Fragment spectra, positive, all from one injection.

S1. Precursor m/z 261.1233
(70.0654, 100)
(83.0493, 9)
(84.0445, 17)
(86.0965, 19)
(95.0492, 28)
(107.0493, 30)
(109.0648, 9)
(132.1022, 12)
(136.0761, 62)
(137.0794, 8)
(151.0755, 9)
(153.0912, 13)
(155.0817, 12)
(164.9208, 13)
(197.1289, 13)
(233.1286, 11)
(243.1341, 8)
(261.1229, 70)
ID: [M+H]+ of C14H16N2O3: cyclo(tyrosyl-prolyl), O=C1NC(Cc2ccc(O)cc2)C(=O)N2CCCC12, or an isomer much like it. Class: Carboxylic acids and derivatives. RT = 90 s.
Possible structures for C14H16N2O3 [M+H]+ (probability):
1.00 cyclo(tyrosyl-prolyl), O=C1NC(Cc2ccc(O)cc2)C(=O)N2CCCC12
0.00 not listed
Fragment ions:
261.1229 precursor
233.1286 C13H17N2O2+
155.0817 C7H11N2O2+
153.0912 C9H13O2+
151.0755 C9H11O2+
136.0761 C8H10NO+
109.0648 C7H9O+
107.0493 C7H7O+
95.0492 C6H7O+
86.0965 C5H12N+
84.0445 C4H6NO+
83.0493 C5H7O+
70.0654 C4H8N+

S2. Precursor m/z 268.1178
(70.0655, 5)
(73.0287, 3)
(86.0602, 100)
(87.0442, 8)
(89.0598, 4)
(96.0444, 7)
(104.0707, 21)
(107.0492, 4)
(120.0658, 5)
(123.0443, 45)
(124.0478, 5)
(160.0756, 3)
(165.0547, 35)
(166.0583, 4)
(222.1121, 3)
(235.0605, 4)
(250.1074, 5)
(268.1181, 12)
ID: C13H18NO5+; most likely C13H17NO5 as [M+H]+. No structure assigned. RT = 93 s.
Possible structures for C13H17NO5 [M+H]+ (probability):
0.22 O=C(O)CCCNC(=O)CCc1ccc(O)c(O)c1 (in silico)
0.78 not listed
Fragment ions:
268.1181 precursor
250.1074 C13H16NO4+
165.0547 C9H9O3+
123.0443 C7H7O2+
120.0658 C4H10NO3+
104.0707 C4H10NO2+
96.0444 C5H6NO+
87.0442 C4H7O2+
86.0602 C4H8NO+
70.0655 C4H8N+

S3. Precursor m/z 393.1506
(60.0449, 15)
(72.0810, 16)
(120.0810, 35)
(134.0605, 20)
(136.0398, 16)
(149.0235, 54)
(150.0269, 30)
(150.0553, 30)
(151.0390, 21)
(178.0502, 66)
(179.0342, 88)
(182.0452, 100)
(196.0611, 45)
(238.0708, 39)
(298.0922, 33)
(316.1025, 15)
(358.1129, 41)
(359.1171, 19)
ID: C15H25N2O10+; most likely C15H21NO10 as [M+NH4]+. No structure assigned. RT = 94 s.
Possible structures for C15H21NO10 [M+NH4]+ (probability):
0.07 CC(=O)NC1C(OC(C)=O)CC2(O)OC1C(C(O)COC(C)=O)OC2=O
0.07 CC(=O)NC1C(O)C=C(C(=O)O)OC1C(OC(C)=O)C(O)COC(C)=O (in silico)
0.03 CC(=O)NC1C(O)C=C(C(=O)O)OC1C(O)C(COC(C)=O)OC(C)=O (in silico)
0.83 not listed
Fragment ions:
358.1129 C15H20NO9+
316.1025 C13H18NO8+
298.0922 C13H16NO7+
196.0611 C9H10NO4+
182.0452 C8H8NO4+
179.0342 C9H7O4+
178.0502 C9H8NO3+
151.0390 C8H7O3+
150.0553 C8H8NO2+
149.0235 C8H5O3+
136.0398 C7H6NO2+
134.0605 C8H8NO+
120.0810 C8H10N+
72.0810 C4H10N+
60.0449 C2H6NO+

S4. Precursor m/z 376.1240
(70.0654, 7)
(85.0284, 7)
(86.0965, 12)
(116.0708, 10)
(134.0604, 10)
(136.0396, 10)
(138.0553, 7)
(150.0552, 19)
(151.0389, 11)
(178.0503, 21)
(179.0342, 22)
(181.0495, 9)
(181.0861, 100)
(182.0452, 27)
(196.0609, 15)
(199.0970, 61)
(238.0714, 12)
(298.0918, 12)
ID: Ion formula C15H22NO10+; adduct and structure open. RT = 95 s.
Fragment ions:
298.0918 C13H16NO7+
238.0714 C11H12NO5+
199.0970 C10H15O4+
196.0609 C9H10NO4+
182.0452 C8H8NO4+
181.0861 C10H13O3+
181.0495 C9H9O4+
179.0342 C9H7O4+
178.0503 C9H8NO3+
151.0389 C8H7O3+
150.0552 C8H8NO2+
138.0553 C7H8NO2+
136.0396 C7H6NO2+
134.0604 C8H8NO+
116.0708 C5H10NO2+
86.0965 C5H12N+
85.0284 C4H5O2+
70.0654 C4H8N+

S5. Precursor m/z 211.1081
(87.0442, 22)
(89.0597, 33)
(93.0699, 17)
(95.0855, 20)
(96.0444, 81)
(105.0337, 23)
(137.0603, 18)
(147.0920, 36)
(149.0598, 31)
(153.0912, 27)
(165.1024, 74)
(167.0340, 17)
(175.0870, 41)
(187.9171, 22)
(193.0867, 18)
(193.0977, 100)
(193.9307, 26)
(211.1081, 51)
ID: C10H15N2O3+; most likely C10H14N2O3 as [M+H]+. No structure assigned. RT = 96 s.
Possible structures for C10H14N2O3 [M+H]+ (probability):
0.28 Pelopurin A, O=C1C2CCCN2C(=O)C2(O)CCCN12
0.72 not listed
Fragment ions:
211.1081 precursor
193.0977 C10H13N2O2+
175.0870 C10H11N2O+
165.1024 C9H13N2O+
153.0912 C9H13O2+
149.0598 C9H9O2+
147.0920 C9H11N2+
137.0603 C8H9O2+
105.0337 C7H5O+
96.0444 C5H6NO+
95.0855 C7H11+
93.0699 C7H9+
89.0597 C4H9O2+
87.0442 C4H7O2+

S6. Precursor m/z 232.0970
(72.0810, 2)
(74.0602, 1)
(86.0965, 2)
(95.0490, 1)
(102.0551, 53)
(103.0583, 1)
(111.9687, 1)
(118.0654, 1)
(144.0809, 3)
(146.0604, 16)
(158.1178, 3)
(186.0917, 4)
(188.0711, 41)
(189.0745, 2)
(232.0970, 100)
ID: Ion formula C13H14NO3+; adduct and structure open. RT = 101 s.
Fragment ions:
232.0970 precursor
188.0711 C11H10NO2+
186.0917 C12H12NO+
146.0604 C9H8NO+
144.0809 C10H10N+
102.0551 C4H8NO2+

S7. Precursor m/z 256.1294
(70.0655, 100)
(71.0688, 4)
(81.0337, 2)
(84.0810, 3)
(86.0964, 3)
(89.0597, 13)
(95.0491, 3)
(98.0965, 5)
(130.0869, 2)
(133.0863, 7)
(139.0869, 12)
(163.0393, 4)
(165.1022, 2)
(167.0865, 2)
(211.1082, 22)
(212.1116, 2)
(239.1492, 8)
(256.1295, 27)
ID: Ion formula C11H18N3O4+; adduct and structure open. RT = 103 s.
Fragment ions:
256.1295 precursor
211.1082 C10H15N2O3+
139.0869 C7H11N2O+
133.0863 C6H13O3+
98.0965 C6H12N+
89.0597 C4H9O2+
70.0655 C4H8N+

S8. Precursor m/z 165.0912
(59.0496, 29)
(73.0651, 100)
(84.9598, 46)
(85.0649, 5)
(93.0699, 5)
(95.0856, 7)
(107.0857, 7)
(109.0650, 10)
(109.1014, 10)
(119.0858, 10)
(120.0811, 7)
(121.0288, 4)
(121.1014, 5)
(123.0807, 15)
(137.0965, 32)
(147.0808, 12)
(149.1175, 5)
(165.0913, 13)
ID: Ion formula C10H13O2+; adduct and structure open. Possibly formed in the source. RT = 109 s.
Fragment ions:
165.0913 precursor
147.0808 C10H11O+
137.0965 C9H13O+
123.0807 C8H11O+
121.1014 C9H13+
121.0288 C7H5O2+
119.0858 C9H11+
109.1014 C8H13+
109.0650 C7H9O+
107.0857 C8H11+
95.0856 C7H11+
93.0699 C7H9+
85.0649 C5H9O+
73.0651 C4H9O+
59.0496 C3H7O+

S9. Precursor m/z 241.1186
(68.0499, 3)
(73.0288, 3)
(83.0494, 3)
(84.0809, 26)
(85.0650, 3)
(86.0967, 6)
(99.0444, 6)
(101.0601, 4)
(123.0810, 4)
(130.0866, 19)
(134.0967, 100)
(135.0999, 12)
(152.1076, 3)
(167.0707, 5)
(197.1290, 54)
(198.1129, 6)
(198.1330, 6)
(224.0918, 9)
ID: C11H17N2O4+; most likely C11H16N2O4 as [M+H]+. No structure assigned. RT = 110 s.
Possible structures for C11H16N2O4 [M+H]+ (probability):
0.12 NC(CCCCn1cccc1C(=O)O)C(=O)O (in silico)
0.88 not listed
Fragment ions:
224.0918 C11H14NO4+
198.1129 C10H16NO3+
197.1290 C10H17N2O2+
167.0707 C9H11O3+
134.0967 C9H12N+
130.0866 C6H12NO2+
123.0810 C8H11O+
99.0444 C5H7O2+
86.0967 C5H12N+
84.0809 C5H10N+

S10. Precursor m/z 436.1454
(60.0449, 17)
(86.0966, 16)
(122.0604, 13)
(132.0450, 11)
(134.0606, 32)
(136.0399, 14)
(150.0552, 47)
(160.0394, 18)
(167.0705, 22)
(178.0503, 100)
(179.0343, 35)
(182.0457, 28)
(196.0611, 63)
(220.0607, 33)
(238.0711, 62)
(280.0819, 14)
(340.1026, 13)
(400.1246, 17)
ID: Ion formula C17H26NO12+; adduct and structure open. RT = 113 s.
Fragment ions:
400.1246 C17H22NO10+
340.1026 C15H18NO8+
238.0711 C11H12NO5+
220.0607 C11H10NO4+
196.0611 C9H10NO4+
182.0457 C8H8NO4+
179.0343 C9H7O4+
178.0503 C9H8NO3+
167.0705 C9H11O3+
160.0394 C9H6NO2+
150.0552 C8H8NO2+
136.0399 C7H6NO2+
134.0606 C8H8NO+
132.0450 C8H6NO+
122.0604 C7H8NO+
86.0966 C5H12N+
60.0449 C2H6NO+

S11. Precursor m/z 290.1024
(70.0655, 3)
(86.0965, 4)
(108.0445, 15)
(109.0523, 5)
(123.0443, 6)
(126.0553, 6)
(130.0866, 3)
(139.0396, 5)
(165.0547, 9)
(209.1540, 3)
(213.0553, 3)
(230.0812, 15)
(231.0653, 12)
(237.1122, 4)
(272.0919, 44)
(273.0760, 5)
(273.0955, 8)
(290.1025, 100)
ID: Ion formula C15H16NO5+; adduct and structure open. RT = 115 s.
Fragment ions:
290.1025 precursor
273.0760 C15H13O5+
272.0919 C15H14NO4+
231.0653 C13H11O4+
230.0812 C13H12NO3+
213.0553 C13H9O3+
165.0547 C9H9O3+
139.0396 C7H7O3+
126.0553 C6H8NO2+
123.0443 C7H7O2+
109.0523 C6H7NO+•
108.0445 C6H6NO+
70.0655 C4H8N+

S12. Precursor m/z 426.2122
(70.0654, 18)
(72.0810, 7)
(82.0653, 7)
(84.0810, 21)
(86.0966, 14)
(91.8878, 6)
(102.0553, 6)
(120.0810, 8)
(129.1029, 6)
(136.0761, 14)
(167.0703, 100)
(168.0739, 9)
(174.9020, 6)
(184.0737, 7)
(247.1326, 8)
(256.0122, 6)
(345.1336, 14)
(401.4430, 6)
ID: Ion formula C21H32NO8+; adduct and structure open. RT = 115 s.
Fragment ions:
345.1336 C19H21O6+
247.1326 C15H19O3+
167.0703 C9H11O3+

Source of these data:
Organism: Homo sapiens
MS platform: Q Exactive
Study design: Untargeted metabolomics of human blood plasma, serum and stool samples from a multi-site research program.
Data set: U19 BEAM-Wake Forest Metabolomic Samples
Keywords: Serum, Plasma, Fecal
